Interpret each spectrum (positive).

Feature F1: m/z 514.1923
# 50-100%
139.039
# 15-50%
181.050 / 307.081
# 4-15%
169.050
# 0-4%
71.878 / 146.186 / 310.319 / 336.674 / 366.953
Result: Likely formula C23H28O12 ([M+NH4]+, ion C23H32NO12+). Class: Flavonoids. (p = 0.94). Elutes at 118 s.
Peak formulas, by exact mass: m/z 307.081 C15H15O7+ | m/z 181.050 C9H9O4+ | m/z 169.050 C8H9O4+ | m/z 139.039 C7H7O3+

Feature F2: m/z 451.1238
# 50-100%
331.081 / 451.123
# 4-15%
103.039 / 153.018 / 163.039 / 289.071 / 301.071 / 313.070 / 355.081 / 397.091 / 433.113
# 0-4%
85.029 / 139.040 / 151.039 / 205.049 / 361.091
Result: Likely formula C21H22O11 ([M+H]+, ion C21H23O11+). (p = 0.98). Elutes at 119 s.
Peak formulas, by exact mass: m/z 451.123 C21H23O11+ precursor | m/z 433.113 C21H21O10+ (loss of H2O) | m/z 355.081 C19H15O7+ (loss of C2H8O4) | m/z 331.081 C17H15O7+ | m/z 313.070 C17H13O6+ | m/z 301.071 C16H13O6+ | m/z 289.071 C15H13O6+ | m/z 163.039 C9H7O3+ | m/z 153.018 C7H5O4+ | m/z 103.039 C4H7O3+

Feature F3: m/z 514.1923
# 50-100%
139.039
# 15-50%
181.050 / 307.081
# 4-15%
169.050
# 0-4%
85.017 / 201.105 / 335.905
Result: Likely formula C23H28O12 ([M+NH4]+, ion C23H32NO12+). Class: Flavonoids. (p = 0.94). Elutes at 119 s.
Peak formulas, by exact mass: m/z 307.081 C15H15O7+ | m/z 181.050 C9H9O4+ | m/z 169.050 C8H9O4+ | m/z 139.039 C7H7O3+

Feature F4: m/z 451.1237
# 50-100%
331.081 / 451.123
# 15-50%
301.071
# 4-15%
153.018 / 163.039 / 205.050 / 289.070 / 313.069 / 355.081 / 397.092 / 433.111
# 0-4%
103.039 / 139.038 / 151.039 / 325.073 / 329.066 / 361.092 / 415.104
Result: Likely formula C21H22O11 ([M+H]+, ion C21H23O11+). (p = 0.98). Elutes at 120 s.
Peak formulas, by exact mass: m/z 451.123 C21H23O11+ precursor | m/z 397.092 C21H17O8+ (loss of 3 H2O) | m/z 355.081 C19H15O7+ (loss of C2H8O4) | m/z 331.081 C17H15O7+ | m/z 301.071 C16H13O6+ | m/z 289.070 C15H13O6+ | m/z 205.050 C11H9O4+ | m/z 163.039 C9H7O3+ | m/z 153.018 C7H5O4+ | m/z 103.039 C4H7O3+

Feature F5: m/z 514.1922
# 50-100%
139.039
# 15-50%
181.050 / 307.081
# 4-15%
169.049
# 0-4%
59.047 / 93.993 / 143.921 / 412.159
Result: Likely formula C23H28O12 ([M+NH4]+, ion C23H32NO12+). Class: Flavonoids. (p = 0.94). Elutes at 120 s.
Peak formulas, by exact mass: m/z 307.081 C15H15O7+ | m/z 181.050 C9H9O4+ | m/z 169.049 C8H9O4+ | m/z 139.039 C7H7O3+

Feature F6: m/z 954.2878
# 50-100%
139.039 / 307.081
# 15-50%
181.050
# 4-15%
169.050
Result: Likely formula C21H24O12 ([2M+NH4]+, ion C42H52NO24+). This ion alone may not settle the call. (p = 0.91). Elutes at 121 s.
Peak formulas, by exact mass: m/z 307.081 C15H15O7+ | m/z 181.050 C9H9O4+ | m/z 169.050 C8H9O4+ | m/z 139.039 C7H7O3+

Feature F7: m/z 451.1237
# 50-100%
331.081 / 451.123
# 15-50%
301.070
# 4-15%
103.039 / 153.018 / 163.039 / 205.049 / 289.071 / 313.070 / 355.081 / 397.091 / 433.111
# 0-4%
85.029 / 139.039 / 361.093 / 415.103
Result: Likely formula C21H22O11 ([M+H]+, ion C21H23O11+). (p = 0.98). Elutes at 122 s.
Peak formulas, by exact mass: m/z 451.123 C21H23O11+ precursor | m/z 355.081 C19H15O7+ (loss of C2H8O4) | m/z 331.081 C17H15O7+ | m/z 301.070 C16H13O6+ | m/z 289.071 C15H13O6+ | m/z 205.049 C11H9O4+ | m/z 163.039 C9H7O3+ | m/z 153.018 C7H5O4+ | m/z 103.039 C4H7O3+

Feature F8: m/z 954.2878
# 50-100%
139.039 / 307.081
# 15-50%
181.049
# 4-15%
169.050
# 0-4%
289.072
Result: Likely formula C21H24O12 ([2M+NH4]+, ion C42H52NO24+). Class: Flavonoids. This ion alone may not settle the call. (p = 0.90). Elutes at 122 s.
Peak formulas, by exact mass: m/z 307.081 C15H15O7+ | m/z 181.049 C9H9O4+ | m/z 169.050 C8H9O4+ | m/z 139.039 C7H7O3+

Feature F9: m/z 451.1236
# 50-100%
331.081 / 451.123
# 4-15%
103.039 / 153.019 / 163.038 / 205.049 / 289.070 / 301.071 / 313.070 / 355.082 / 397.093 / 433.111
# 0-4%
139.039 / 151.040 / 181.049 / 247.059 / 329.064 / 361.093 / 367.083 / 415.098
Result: Likely formula C21H22O11 ([M+H]+, ion C21H23O11+). (p = 0.98). Elutes at 123 s.
Peak formulas, by exact mass: m/z 451.123 C21H23O11+ precursor | m/z 397.093 C21H17O8+ (loss of 3 H2O) | m/z 355.082 C19H15O7+ (loss of C2H8O4) | m/z 331.081 C17H15O7+ | m/z 313.070 C17H13O6+ | m/z 301.071 C16H13O6+ | m/z 289.070 C15H13O6+ | m/z 205.049 C11H9O4+ | m/z 163.038 C9H7O3+ | m/z 153.019 C7H5O4+ | m/z 103.039 C4H7O3+

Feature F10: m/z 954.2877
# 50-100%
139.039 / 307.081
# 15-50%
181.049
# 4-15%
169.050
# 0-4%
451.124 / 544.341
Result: Likely formula C21H24O12 ([2M+NH4]+, ion C42H52NO24+). This ion alone may not settle the call. (p = 0.91). Elutes at 124 s.
Peak formulas, by exact mass: m/z 307.081 C15H15O7+ | m/z 181.049 C9H9O4+ | m/z 169.050 C8H9O4+ | m/z 139.039 C7H7O3+

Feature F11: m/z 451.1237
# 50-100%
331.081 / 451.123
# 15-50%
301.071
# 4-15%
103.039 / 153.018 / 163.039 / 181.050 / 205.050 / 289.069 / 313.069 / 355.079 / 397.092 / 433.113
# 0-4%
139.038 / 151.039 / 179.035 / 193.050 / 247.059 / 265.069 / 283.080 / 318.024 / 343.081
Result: Likely formula C21H22O11 ([M+H]+, ion C21H23O11+). (p = 0.98). Elutes at 124 s.
Peak formulas, by exact mass: m/z 451.123 C21H23O11+ precursor | m/z 433.113 C21H21O10+ (loss of H2O) | m/z 397.092 C21H17O8+ (loss of 3 H2O) | m/z 331.081 C17H15O7+ | m/z 301.071 C16H13O6+ | m/z 205.050 C11H9O4+ | m/z 181.050 C9H9O4+ | m/z 163.039 C9H7O3+ | m/z 153.018 C7H5O4+ | m/z 103.039 C4H7O3+

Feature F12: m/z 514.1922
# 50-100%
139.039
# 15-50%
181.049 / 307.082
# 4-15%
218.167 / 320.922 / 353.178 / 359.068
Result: Likely formula C23H28O12 ([M+NH4]+, ion C23H32NO12+). Class: Flavonoids. (p = 0.94). Elutes at 124 s.
Peak formulas, by exact mass: m/z 307.082 C15H15O7+ | m/z 181.049 C9H9O4+ | m/z 139.039 C7H7O3+

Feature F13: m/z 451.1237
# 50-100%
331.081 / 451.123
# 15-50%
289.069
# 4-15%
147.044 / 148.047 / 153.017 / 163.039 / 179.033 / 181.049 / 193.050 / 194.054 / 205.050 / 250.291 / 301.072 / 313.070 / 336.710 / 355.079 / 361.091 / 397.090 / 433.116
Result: Likely formula C21H22O11 ([M+H]+, ion C21H23O11+). (p = 0.96). Elutes at 125 s.
Peak formulas, by exact mass: m/z 451.123 C21H23O11+ precursor | m/z 331.081 C17H15O7+ | m/z 313.070 C17H13O6+ | m/z 205.050 C11H9O4+ | m/z 193.050 C10H9O4+ | m/z 181.049 C9H9O4+ | m/z 163.039 C9H7O3+ | m/z 147.044 C9H7O2+

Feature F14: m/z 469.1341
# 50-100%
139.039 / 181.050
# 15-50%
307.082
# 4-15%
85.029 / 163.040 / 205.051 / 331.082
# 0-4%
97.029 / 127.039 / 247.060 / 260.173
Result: Likely formula C21H24O12 ([M+H]+, ion C21H25O12+). Class: Flavonoids. (p = 0.99). Elutes at 126 s.
Peak formulas, by exact mass: m/z 331.082 C17H15O7+ | m/z 307.082 C15H15O7+ | m/z 205.051 C11H9O4+ | m/z 181.050 C9H9O4+ | m/z 163.040 C9H7O3+ | m/z 139.039 C7H7O3+ | m/z 85.029 C4H5O2+

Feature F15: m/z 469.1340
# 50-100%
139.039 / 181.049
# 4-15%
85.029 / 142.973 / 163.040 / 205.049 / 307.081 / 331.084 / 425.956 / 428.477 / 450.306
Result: Likely formula C21H24O12 ([M+H]+, ion C21H25O12+). Class: Flavonoids. (p = 0.99). Elutes at 127 s.
Peak formulas, by exact mass: m/z 307.081 C15H15O7+ | m/z 205.049 C11H9O4+ | m/z 181.049 C9H9O4+ | m/z 163.040 C9H7O3+ | m/z 139.039 C7H7O3+ | m/z 85.029 C4H5O2+

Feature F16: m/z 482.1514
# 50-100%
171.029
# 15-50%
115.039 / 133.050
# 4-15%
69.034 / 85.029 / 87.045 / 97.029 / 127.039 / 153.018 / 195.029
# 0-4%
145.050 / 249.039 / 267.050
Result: Likely formula C18H24O14 ([M+NH4]+, ion C18H28NO14+). (p = 0.99). Elutes at 142 s.
Peak formulas, by exact mass: m/z 195.029 C9H7O5+ | m/z 171.029 C7H7O5+ | m/z 153.018 C7H5O4+ | m/z 133.050 C5H9O4+ | m/z 127.039 C6H7O3+ | m/z 115.039 C5H7O3+ | m/z 97.029 C5H5O2+ | m/z 87.045 C4H7O2+ | m/z 85.029 C4H5O2+ | m/z 69.034 C4H5O+

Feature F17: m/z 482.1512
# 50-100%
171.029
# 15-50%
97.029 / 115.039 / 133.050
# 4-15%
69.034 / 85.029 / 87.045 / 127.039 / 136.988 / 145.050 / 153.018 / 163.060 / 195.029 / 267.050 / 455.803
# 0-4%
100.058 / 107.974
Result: Composition C18H28NO14+; not identified further. (p = 1.00). Elutes at 143 s.
Peak formulas, by exact mass: m/z 195.029 C9H7O5+ | m/z 171.029 C7H7O5+ | m/z 163.060 C6H11O5+ | m/z 153.018 C7H5O4+ | m/z 145.050 C6H9O4+ | m/z 133.050 C5H9O4+ | m/z 127.039 C6H7O3+ | m/z 115.039 C5H7O3+ | m/z 97.029 C5H5O2+ | m/z 87.045 C4H7O2+ | m/z 85.029 C4H5O2+ | m/z 69.034 C4H5O+

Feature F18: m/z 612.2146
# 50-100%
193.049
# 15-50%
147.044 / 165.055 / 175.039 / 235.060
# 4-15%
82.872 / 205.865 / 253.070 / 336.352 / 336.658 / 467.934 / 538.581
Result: Likely formula C24H34O17 ([M+NH4]+, ion C24H38NO17+). Class: Prenol lipids. (p = 0.92). Elutes at 187 s.
Peak formulas, by exact mass: m/z 253.070 C12H13O6+ | m/z 235.060 C12H11O5+ | m/z 193.049 C10H9O4+ | m/z 175.039 C10H7O3+ | m/z 165.055 C9H9O3+ | m/z 147.044 C9H7O2+

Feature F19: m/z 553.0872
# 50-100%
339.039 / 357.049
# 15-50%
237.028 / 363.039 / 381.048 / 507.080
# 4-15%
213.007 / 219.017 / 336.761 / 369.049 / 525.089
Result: Not annotated. Elutes at 195 s.

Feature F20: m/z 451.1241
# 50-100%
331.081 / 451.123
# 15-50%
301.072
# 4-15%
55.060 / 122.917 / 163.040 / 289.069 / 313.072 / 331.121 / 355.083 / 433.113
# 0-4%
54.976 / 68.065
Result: Likely formula C21H22O11 ([M+H]+, ion C21H23O11+). (p = 0.96). Elutes at 195 s.
Peak formulas, by exact mass: m/z 451.123 C21H23O11+ precursor | m/z 433.113 C21H21O10+ (loss of H2O) | m/z 331.081 C17H15O7+ | m/z 301.072 C16H13O6+ | m/z 163.040 C9H7O3+

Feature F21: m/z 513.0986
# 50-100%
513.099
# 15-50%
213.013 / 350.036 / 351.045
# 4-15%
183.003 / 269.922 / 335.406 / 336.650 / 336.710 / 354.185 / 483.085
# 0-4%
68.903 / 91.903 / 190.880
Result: No confident match or formula. Elutes at 195 s.

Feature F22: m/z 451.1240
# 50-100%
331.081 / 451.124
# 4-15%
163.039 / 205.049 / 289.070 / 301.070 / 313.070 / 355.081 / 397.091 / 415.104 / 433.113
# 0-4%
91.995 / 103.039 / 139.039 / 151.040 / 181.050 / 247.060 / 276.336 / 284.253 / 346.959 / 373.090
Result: Likely formula C21H22O11 ([M+H]+, ion C21H23O11+). (p = 0.98). Elutes at 196 s.
Peak formulas, by exact mass: m/z 451.124 C21H23O11+ precursor | m/z 433.113 C21H21O10+ (loss of H2O) | m/z 415.104 C21H19O9+ (loss of 2 H2O) | m/z 397.091 C21H17O8+ (loss of 3 H2O) | m/z 355.081 C19H15O7+ (loss of C2H8O4) | m/z 331.081 C17H15O7+ | m/z 313.070 C17H13O6+ | m/z 289.070 C15H13O6+ | m/z 205.049 C11H9O4+ | m/z 163.039 C9H7O3+

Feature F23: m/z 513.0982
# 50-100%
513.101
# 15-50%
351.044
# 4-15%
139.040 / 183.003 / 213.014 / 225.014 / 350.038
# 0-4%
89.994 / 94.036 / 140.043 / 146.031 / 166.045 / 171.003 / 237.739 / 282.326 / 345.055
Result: No confident match or formula. Elutes at 197 s.

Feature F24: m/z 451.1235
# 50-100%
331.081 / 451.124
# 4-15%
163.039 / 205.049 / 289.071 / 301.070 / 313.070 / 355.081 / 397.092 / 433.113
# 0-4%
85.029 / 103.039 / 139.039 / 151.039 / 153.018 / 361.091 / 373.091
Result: Likely formula C21H22O11 ([M+H]+, ion C21H23O11+). (p = 0.98). Elutes at 198 s.
Peak formulas, by exact mass: m/z 451.124 C21H23O11+ precursor | m/z 433.113 C21H21O10+ (loss of H2O) | m/z 397.092 C21H17O8+ (loss of 3 H2O) | m/z 355.081 C19H15O7+ (loss of C2H8O4) | m/z 331.081 C17H15O7+ | m/z 313.070 C17H13O6+ | m/z 301.070 C16H13O6+ | m/z 289.071 C15H13O6+ | m/z 205.049 C11H9O4+ | m/z 163.039 C9H7O3+ | m/z 153.018 C7H5O4+

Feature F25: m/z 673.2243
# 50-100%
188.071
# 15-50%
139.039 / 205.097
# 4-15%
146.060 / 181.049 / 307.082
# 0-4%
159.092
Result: No confident match or formula. Elutes at 199 s.

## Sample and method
Species: Squamellaria kajewskii
Mass spectrometer: Orbitrap Fusion
Setting: botanical garden, adult live plants
Material: leaf
Project: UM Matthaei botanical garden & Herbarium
